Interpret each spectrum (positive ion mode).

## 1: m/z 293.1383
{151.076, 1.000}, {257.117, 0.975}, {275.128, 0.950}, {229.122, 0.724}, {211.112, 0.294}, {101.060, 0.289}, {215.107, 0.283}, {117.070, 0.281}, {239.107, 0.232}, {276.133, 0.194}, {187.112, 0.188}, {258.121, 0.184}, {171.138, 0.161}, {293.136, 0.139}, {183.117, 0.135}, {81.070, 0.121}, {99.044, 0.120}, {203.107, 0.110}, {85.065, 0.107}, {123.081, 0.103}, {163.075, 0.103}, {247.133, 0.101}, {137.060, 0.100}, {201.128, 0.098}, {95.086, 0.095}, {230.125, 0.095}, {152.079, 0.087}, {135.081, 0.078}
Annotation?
C16H21O5+; most likely C16H20O5 as [M+H]+. No structure assigned. RT = 3.4 min.
Fragment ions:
  81.070 C6H9+
  85.065 C5H9O+
  95.086 C7H11+
  99.044 C5H7O2+
  101.060 C5H9O2+
  117.070 C9H9+
  123.081 C8H11O+
  135.081 C9H11O+
  137.060 C8H9O2+
  151.076 C9H11O2+
  163.075 C10H11O2+
  183.117 C14H15+
  187.112 C13H15O+
  201.128 C14H17O+ (C2H4O4 lost)
  203.107 C13H15O2+ (C3H6O3 lost)
  211.112 C15H15O+ (CH6O4 lost)
  215.107 C14H15O2+ (C2H6O3 lost)
  229.122 C15H17O2+ (CH2O2 + H2O lost)
  239.107 C16H15O2+ (3 H2O lost)
  247.133 C15H19O3+ (CH2O2 lost)
  257.117 C16H17O3+ (2 H2O lost)
  275.128 C16H19O4+ (H2O lost)
  293.136 C16H21O5+ precursor

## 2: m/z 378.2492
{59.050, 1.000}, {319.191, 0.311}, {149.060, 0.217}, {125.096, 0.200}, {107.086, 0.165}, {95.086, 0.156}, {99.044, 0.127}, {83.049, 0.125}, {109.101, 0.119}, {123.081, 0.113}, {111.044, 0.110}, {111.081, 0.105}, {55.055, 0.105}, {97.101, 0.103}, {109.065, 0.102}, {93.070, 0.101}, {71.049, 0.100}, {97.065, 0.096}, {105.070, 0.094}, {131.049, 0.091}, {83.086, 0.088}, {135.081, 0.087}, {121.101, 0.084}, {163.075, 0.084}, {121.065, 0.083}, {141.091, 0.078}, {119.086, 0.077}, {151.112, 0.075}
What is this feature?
C18H36NO7+; most likely C18H32O7 as [M+NH4]+. No structure assigned. RT = 3.5 min.
Fragment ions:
  55.055 C4H7+
  59.050 C3H7O+
  71.049 C4H7O+
  83.049 C5H7O+
  83.086 C6H11+
  93.070 C7H9+
  95.086 C7H11+
  97.065 C6H9O+
  97.101 C7H13+
  99.044 C5H7O2+
  105.070 C8H9+
  107.086 C8H11+
  109.065 C7H9O+
  109.101 C8H13+
  111.044 C6H7O2+
  111.081 C7H11O+
  119.086 C9H11+
  121.065 C8H9O+
  121.101 C9H13+
  123.081 C8H11O+
  125.096 C8H13O+
  131.049 C9H7O+
  135.081 C9H11O+
  141.091 C8H13O2+
  149.060 C9H9O2+
  151.112 C10H15O+
  163.075 C10H11O2+

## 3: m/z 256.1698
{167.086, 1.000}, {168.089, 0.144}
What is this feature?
Ion formula C17H22NO+; adduct and structure open. Likely class: Benzene and substituted derivatives. RT = 3.5 min.
Fragment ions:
  167.086 C13H11+ (C4H11NO lost)

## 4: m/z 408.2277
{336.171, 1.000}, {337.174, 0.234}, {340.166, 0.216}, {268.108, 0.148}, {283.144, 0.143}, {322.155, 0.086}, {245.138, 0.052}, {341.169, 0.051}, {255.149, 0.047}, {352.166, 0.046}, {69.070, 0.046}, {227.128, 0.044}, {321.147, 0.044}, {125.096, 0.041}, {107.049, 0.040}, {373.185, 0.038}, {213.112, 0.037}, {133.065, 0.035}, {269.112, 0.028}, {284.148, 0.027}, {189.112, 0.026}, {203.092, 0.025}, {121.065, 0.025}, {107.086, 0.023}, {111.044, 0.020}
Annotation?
C24H30N3O3+; most likely C24H29N3O3 as [M+H]+. No structure assigned. RT = 3.5 min.
Possible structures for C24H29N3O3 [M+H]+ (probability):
  Variecolorin M, C=CC(C)(C)c1[nH]c2c(CC=C(C)CO)cccc2c1C=C1NC(=O)C(C)NC1=O, p=0.09
  C=CC(C)(C)c1[nH]c2ccc(CC3OC3(C)C)cc2c1C=C1NC(=O)C(C)NC1=O, p=0.04
  variecolorin C, C=CC(C)(C)c1[nH]c2ccc(CC(O)C(=C)C)cc2c1C=C1NC(=O)C(C)NC1=O, p=0.04
  something else, p=0.83
Fragment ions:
  69.070 C5H9+
  125.096 C8H13O+
  255.149 C16H19N2O+
  268.108 C15H14N3O2+
  283.144 C17H19N2O2+
  322.155 C19H20N3O2+ (C5H10O lost)
  336.171 C20H22N3O2+ (C4H8O lost)
  340.166 C19H22N3O3+ (C5H8 lost)
  352.166 C20H22N3O3+ (C4H8 lost)

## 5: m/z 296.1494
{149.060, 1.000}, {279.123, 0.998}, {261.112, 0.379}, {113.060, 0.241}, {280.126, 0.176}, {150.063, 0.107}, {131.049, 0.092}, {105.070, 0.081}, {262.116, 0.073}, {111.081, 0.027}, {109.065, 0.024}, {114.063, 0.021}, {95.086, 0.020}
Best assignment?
C15H22NO5+; most likely C15H18O5 as [M+NH4]+. No structure assigned. RT = 3.5 min.
Possible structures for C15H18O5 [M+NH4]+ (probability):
  CC(CC(=O)CC(C)c1ccc(C(=O)O)cc1)C(=O)O (in silico), p=0.12
  something else, p=0.88
Fragment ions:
  105.070 C8H9+
  113.060 C6H9O2+
  131.049 C9H7O+
  149.060 C9H9O2+
  261.112 C15H17O4+ (H2O + NH3 lost)
  279.123 C15H19O5+ (NH3 lost)

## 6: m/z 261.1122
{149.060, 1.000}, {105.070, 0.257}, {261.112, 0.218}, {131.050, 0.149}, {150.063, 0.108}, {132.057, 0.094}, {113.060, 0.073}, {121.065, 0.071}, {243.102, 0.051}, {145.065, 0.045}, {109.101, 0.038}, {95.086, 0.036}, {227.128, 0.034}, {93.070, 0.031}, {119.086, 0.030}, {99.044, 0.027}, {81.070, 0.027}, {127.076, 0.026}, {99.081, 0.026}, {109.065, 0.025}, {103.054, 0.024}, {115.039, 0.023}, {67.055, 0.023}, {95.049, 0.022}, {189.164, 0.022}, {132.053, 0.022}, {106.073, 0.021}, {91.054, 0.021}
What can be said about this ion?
Ion formula C15H17O4+; adduct and structure open. Likely class: Prenol lipids. May be an in-source fragment of scan 5. RT = 3.5 min.
Fragment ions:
  105.070 C8H9+
  113.060 C6H9O2+
  121.065 C8H9O+
  131.050 C9H7O+
  145.065 C10H9O+
  149.060 C9H9O2+
  243.102 C15H15O3+ (H2O lost)
  261.112 C15H17O4+ precursor

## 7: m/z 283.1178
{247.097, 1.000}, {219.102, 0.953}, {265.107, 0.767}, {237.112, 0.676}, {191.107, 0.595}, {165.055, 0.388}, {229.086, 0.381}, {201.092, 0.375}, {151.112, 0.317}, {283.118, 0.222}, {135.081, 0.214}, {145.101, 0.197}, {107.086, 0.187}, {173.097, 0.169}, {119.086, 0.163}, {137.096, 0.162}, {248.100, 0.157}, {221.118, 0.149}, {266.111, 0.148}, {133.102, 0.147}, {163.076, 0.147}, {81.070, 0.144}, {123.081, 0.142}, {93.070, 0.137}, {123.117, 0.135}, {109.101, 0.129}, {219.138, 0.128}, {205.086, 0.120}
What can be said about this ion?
C14H19O6+; most likely C14H18O6 as [M+H]+. No structure assigned. RT = 3.5 min.
Fragment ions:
  81.070 C6H9+
  93.070 C7H9+
  107.086 C8H11+
  109.101 C8H13+
  119.086 C9H11+
  123.081 C8H11O+
  123.117 C9H15+
  133.102 C10H13+
  135.081 C9H11O+
  137.096 C9H13O+
  145.101 C11H13+
  151.112 C10H15O+
  163.076 C10H11O2+
  165.055 C9H9O3+
  173.097 C12H13O+
  191.107 C12H15O2+ (C2H4O4 lost)
  201.092 C13H13O2+ (CH6O4 lost)
  205.086 C12H13O3+ (C2H6O3 lost)
  219.102 C13H15O3+ (CH2O2 + H2O lost)
  221.118 C13H17O3+ (CH2O3 lost)
  229.086 C14H13O3+ (3 H2O lost)
  237.112 C13H17O4+ (CH2O2 lost)
  247.097 C14H15O4+ (2 H2O lost)
  265.107 C14H17O5+ (H2O lost)
  283.118 C14H19O6+ precursor

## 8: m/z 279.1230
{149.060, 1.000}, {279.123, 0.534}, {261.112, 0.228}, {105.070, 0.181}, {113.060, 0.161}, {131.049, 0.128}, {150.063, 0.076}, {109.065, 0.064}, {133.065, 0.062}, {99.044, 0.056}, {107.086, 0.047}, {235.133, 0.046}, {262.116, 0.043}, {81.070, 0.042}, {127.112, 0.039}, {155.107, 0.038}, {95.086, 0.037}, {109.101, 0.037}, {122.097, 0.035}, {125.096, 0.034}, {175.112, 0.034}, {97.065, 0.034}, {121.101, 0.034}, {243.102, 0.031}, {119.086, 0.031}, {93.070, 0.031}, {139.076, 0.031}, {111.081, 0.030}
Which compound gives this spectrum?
Ion formula C15H19O5+; adduct and structure open. Co-elutes with scan 5, which gives this ion as a fragment: possibly formed in the source. RT = 3.5 min.
Fragment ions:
  81.070 C6H9+
  99.044 C5H7O2+
  105.070 C8H9+
  107.086 C8H11+
  109.065 C7H9O+
  113.060 C6H9O2+
  131.049 C9H7O+
  133.065 C9H9O+
  149.060 C9H9O2+
  235.133 C14H19O3+ (CO2 lost)
  261.112 C15H17O4+ (H2O lost)
  279.123 C15H19O5+ precursor

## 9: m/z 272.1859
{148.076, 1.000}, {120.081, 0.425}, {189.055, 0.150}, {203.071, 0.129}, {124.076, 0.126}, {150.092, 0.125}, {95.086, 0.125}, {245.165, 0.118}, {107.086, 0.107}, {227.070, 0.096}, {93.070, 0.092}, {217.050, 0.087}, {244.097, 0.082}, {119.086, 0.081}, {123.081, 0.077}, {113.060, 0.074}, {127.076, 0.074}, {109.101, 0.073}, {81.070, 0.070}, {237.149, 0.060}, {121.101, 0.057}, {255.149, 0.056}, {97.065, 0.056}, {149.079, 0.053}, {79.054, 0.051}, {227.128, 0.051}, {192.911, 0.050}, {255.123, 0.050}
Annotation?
Ion formula C14H26NO4+; adduct and structure open. RT = 3.6 min.
Fragment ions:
  79.054 C6H7+
  81.070 C6H9+
  93.070 C7H9+
  95.086 C7H11+
  97.065 C6H9O+
  107.086 C8H11+
  109.101 C8H13+
  113.060 C6H9O2+
  119.086 C9H11+
  121.101 C9H13+
  123.081 C8H11O+
  127.076 C7H11O2+
  227.128 C12H19O4+ (C2H7N lost)
  237.149 C14H21O3+ (H2O + NH3 lost)

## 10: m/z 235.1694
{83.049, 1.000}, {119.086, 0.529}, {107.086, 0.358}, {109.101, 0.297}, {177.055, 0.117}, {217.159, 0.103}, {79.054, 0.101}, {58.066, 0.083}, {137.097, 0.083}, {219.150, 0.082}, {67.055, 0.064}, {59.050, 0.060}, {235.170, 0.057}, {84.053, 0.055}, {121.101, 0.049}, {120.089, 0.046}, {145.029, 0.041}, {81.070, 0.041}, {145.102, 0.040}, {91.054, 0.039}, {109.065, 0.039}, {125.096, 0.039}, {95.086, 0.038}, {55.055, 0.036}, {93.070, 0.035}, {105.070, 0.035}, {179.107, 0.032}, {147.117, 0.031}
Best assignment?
Ion formula C15H23O2+; adduct and structure open. Likely class: Prenol lipids. RT = 3.6 min.
Fragment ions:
  59.050 C3H7O+
  67.055 C5H7+
  79.054 C6H7+
  81.070 C6H9+
  83.049 C5H7O+
  107.086 C8H11+
  109.101 C8H13+
  119.086 C9H11+
  121.101 C9H13+
  137.097 C9H13O+ (C6H10O lost)
  145.102 C11H13+ (C4H10O2 lost)
  217.159 C15H21O+ (H2O lost)
  235.170 C15H23O2+ precursor

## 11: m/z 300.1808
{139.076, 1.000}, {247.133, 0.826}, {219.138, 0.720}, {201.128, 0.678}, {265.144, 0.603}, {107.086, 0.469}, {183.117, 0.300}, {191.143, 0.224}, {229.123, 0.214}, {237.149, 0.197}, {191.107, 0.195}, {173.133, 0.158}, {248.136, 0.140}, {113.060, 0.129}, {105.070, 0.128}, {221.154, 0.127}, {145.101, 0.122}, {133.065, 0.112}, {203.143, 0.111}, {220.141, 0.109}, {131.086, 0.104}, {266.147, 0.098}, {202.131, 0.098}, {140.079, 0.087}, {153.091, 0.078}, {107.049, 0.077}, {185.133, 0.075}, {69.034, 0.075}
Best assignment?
C15H26NO5+; most likely C15H22O5 as [M+NH4]+. No structure assigned. RT = 3.6 min.
Fragment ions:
  69.034 C4H5O+
  105.070 C8H9+
  107.049 C7H7O+
  107.086 C8H11+
  113.060 C6H9O2+
  131.086 C10H11+
  133.065 C9H9O+
  139.076 C8H11O2+
  145.101 C11H13+
  153.091 C9H13O2+
  173.133 C13H17+
  183.117 C14H15+
  185.133 C14H17+
  191.107 C12H15O2+
  191.143 C13H19O+
  201.128 C14H17O+ (CH9NO4 lost)
  203.143 C14H19O+ (CH7NO4 lost)
  219.138 C14H19O2+ (CH7NO3 lost)
  221.154 C14H21O2+ (CH5NO3 lost)
  229.123 C15H17O2+ (H9NO3 lost)
  237.149 C14H21O3+ (CH5NO2 lost)
  247.133 C15H19O3+ (2 H2O + NH3 lost)
  265.144 C15H21O4+ (H2O + NH3 lost)

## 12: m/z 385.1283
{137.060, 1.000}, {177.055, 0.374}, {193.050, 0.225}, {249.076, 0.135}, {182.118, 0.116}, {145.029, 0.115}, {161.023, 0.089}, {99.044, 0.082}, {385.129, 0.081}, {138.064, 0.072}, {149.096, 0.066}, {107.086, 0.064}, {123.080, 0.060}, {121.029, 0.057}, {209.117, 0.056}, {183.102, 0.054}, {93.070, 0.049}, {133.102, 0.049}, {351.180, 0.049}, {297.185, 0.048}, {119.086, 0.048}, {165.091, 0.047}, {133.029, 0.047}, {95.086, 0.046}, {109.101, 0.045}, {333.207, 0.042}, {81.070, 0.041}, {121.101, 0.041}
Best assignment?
Ion formula C21H21O7+; adduct and structure open. RT = 3.6 min.
Fragment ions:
  81.070 C6H9+
  93.070 C7H9+
  95.086 C7H11+
  99.044 C5H7O2+
  107.086 C8H11+
  109.101 C8H13+
  119.086 C9H11+
  121.029 C7H5O2+
  121.101 C9H13+
  123.080 C8H11O+
  133.029 C8H5O2+
  133.102 C10H13+
  137.060 C8H9O2+
  145.029 C9H5O2+
  149.096 C10H13O+
  161.023 C9H5O3+
  165.091 C10H13O2+
  177.055 C10H9O3+
  183.102 C10H15O3+
  193.050 C10H9O4+
  249.076 C13H13O5+
  385.129 C21H21O7+ precursor

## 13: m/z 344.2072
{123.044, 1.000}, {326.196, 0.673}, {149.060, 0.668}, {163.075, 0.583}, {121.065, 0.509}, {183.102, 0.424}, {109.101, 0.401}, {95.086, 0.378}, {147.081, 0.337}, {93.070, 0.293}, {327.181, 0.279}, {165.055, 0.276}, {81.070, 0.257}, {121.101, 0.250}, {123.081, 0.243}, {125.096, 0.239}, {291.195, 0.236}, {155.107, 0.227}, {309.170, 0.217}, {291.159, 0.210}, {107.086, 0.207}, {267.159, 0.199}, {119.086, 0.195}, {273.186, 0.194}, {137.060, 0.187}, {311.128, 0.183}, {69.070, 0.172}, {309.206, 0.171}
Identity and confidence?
Ion formula C17H30NO6+; adduct and structure open. RT = 3.6 min.
Fragment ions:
  69.070 C5H9+
  81.070 C6H9+
  93.070 C7H9+
  95.086 C7H11+
  107.086 C8H11+
  109.101 C8H13+
  119.086 C9H11+
  121.065 C8H9O+
  121.101 C9H13+
  123.044 C7H7O2+
  123.081 C8H11O+
  125.096 C8H13O+
  137.060 C8H9O2+
  147.081 C10H11O+
  149.060 C9H9O2+
  155.107 C9H15O2+
  163.075 C10H11O2+
  165.055 C9H9O3+
  183.102 C10H15O3+
  267.159 C15H23O4+ (C2H7NO2 lost)
  291.159 C17H23O4+ (2 H2O + NH3 lost)
  309.170 C17H25O5+ (H2O + NH3 lost)
  326.196 C17H28NO5+ (H2O lost)
  327.181 C17H27O6+ (NH3 lost)

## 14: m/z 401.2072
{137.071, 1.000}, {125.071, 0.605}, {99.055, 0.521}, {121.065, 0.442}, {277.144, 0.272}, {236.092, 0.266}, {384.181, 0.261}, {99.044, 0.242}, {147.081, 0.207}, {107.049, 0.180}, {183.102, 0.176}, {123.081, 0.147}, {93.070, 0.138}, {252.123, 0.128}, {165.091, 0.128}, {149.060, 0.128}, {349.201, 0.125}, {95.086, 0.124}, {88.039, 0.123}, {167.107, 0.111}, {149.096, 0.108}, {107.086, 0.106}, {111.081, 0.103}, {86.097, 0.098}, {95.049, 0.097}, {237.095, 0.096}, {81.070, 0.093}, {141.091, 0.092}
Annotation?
C22H29N2O5+; most likely C22H28N2O5 as [M+H]+. No structure assigned. RT = 3.6 min.
Fragment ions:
  81.070 C6H9+
  86.097 C5H12N+
  88.039 C3H6NO2+
  93.070 C7H9+
  95.049 C6H7O+
  95.086 C7H11+
  99.044 C5H7O2+
  99.055 C4H7N2O+
  107.049 C7H7O+
  107.086 C8H11+
  111.081 C7H11O+
  121.065 C8H9O+
  123.081 C8H11O+
  125.071 C6H9N2O+
  137.071 C7H9N2O+
  141.091 C8H13O2+
  147.081 C10H11O+
  149.060 C9H9O2+
  149.096 C10H13O+
  165.091 C10H13O2+
  167.107 C10H15O2+
  183.102 C10H15O3+
  236.092 C12H14NO4+
  252.123 C13H18NO4+
  277.144 C16H21O4+
  384.181 C22H26NO5+ (NH3 lost)

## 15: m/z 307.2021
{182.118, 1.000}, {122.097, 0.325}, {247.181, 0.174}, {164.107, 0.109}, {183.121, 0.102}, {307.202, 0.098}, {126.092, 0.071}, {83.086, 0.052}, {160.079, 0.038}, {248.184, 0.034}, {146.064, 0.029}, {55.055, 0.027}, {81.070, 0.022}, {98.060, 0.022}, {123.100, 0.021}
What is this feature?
Ion formula probably C17H27N2O3+. RT = 3.7 min.
Fragment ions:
  83.086 C6H11+
  122.097 C8H12N+
  126.092 C7H12NO+
  164.107 C10H14NO+
  182.118 C10H16NO2+
  247.181 C15H23N2O+ (C2H4O2 lost)
  307.202 C17H27N2O3+ precursor

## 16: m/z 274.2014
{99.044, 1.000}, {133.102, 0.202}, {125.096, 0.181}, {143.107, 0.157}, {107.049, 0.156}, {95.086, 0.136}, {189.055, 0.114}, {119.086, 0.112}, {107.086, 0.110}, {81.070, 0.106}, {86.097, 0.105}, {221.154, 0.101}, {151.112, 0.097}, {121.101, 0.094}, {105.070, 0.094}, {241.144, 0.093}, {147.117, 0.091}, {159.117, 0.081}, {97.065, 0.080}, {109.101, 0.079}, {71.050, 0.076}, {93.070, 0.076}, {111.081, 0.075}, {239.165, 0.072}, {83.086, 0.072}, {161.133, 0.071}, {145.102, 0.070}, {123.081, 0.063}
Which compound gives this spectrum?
C14H28NO4+; most likely C14H24O4 as [M+NH4]+. No structure assigned. RT = 3.7 min.
Fragment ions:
  71.050 C4H7O+
  81.070 C6H9+
  83.086 C6H11+
  93.070 C7H9+
  95.086 C7H11+
  97.065 C6H9O+
  99.044 C5H7O2+
  105.070 C8H9+
  107.049 C7H7O+
  107.086 C8H11+
  109.101 C8H13+
  111.081 C7H11O+
  119.086 C9H11+
  121.101 C9H13+
  123.081 C8H11O+
  125.096 C8H13O+
  133.102 C10H13+
  143.107 C8H15O2+
  145.102 C11H13+
  147.117 C11H15+
  159.117 C12H15+
  161.133 C12H17+
  221.154 C14H21O2+ (2 H2O + NH3 lost)
  239.165 C14H23O3+ (H2O + NH3 lost)

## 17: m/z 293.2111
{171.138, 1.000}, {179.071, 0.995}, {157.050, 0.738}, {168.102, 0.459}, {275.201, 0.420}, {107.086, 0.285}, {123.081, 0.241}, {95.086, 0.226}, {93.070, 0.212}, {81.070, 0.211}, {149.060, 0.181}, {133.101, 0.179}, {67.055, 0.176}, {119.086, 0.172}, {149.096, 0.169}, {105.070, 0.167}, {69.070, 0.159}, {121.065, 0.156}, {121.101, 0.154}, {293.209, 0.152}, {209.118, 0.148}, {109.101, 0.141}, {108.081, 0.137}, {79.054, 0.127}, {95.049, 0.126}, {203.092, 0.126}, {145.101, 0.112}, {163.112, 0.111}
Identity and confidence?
Ion formula C18H29O3+; adduct and structure open. RT = 3.7 min.
Fragment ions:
  67.055 C5H7+
  69.070 C5H9+
  79.054 C6H7+
  81.070 C6H9+
  93.070 C7H9+
  95.049 C6H7O+
  95.086 C7H11+
  105.070 C8H9+
  107.086 C8H11+
  109.101 C8H13+
  119.086 C9H11+
  121.065 C8H9O+
  121.101 C9H13+
  123.081 C8H11O+
  133.101 C10H13+
  145.101 C11H13+
  149.060 C9H9O2+
  149.096 C10H13O+
  163.112 C11H15O+
  171.138 C10H19O2+
  179.071 C10H11O3+
  209.118 C12H17O3+ (C6H12 lost)
  275.201 C18H27O2+ (H2O lost)
  293.209 C18H29O3+ precursor

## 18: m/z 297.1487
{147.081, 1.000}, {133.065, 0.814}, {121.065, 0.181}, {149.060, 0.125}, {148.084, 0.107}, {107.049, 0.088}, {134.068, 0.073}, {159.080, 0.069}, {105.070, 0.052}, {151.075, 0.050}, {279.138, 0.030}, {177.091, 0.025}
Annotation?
Ion formula C19H21O3+; adduct and structure open. RT = 3.7 min.
Fragment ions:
  105.070 C8H9+
  107.049 C7H7O+
  121.065 C8H9O+
  133.065 C9H9O+
  147.081 C10H11O+
  149.060 C9H9O2+
  151.075 C9H11O2+
  159.080 C11H11O+

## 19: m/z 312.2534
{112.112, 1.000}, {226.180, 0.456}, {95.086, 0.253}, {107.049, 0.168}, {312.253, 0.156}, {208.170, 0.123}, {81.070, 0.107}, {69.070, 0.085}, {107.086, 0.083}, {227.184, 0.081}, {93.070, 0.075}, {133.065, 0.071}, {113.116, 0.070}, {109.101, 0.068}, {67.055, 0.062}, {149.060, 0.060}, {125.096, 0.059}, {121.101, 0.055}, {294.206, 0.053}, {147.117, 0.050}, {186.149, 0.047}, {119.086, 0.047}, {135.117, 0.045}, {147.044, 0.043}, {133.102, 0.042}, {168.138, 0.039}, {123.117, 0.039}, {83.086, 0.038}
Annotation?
Ion formula C18H34NO3+; adduct and structure open. RT = 3.7 min.
Fragment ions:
  67.055 C5H7+
  69.070 C5H9+
  81.070 C6H9+
  93.070 C7H9+
  95.086 C7H11+
  107.049 C7H7O+
  107.086 C8H11+
  109.101 C8H13+
  112.112 C7H14N+
  119.086 C9H11+
  121.101 C9H13+
  125.096 C8H13O+
  133.065 C9H9O+
  133.102 C10H13+
  135.117 C10H15+
  147.117 C11H15+
  149.060 C9H9O2+
  186.149 C10H20NO2+
  208.170 C13H22NO+
  226.180 C13H24NO2+ (C5H10O lost)
  312.253 C18H34NO3+ precursor

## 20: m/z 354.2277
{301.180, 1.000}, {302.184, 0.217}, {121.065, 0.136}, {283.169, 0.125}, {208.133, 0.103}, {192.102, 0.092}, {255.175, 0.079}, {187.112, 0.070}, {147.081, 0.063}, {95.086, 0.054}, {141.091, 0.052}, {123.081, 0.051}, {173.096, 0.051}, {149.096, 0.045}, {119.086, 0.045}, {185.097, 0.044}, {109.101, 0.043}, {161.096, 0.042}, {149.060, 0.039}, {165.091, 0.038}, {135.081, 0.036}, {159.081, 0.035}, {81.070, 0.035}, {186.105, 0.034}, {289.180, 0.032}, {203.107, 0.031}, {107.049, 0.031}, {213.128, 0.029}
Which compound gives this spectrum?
C19H32NO5+; most likely C19H28O5 as [M+NH4]+. No structure assigned. RT = 3.7 min.
Fragment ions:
  95.086 C7H11+
  109.101 C8H13+
  119.086 C9H11+
  121.065 C8H9O+
  123.081 C8H11O+
  141.091 C8H13O2+
  147.081 C10H11O+
  149.096 C10H13O+
  161.096 C11H13O+
  173.096 C12H13O+
  185.097 C13H13O+
  187.112 C13H15O+
  192.102 C11H14NO2+
  208.133 C12H18NO2+
  255.175 C18H23O+ (CH9NO4 lost)
  283.169 C19H23O2+ (H9NO3 lost)
  301.180 C19H25O3+ (2 H2O + NH3 lost)

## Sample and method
Organism or sample type: Homo sapiens
Acquired on: Q Exactive
Study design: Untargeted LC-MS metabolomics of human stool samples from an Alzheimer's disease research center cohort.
Material: stool
Project: U19 Stanford ADRC Samples
Repository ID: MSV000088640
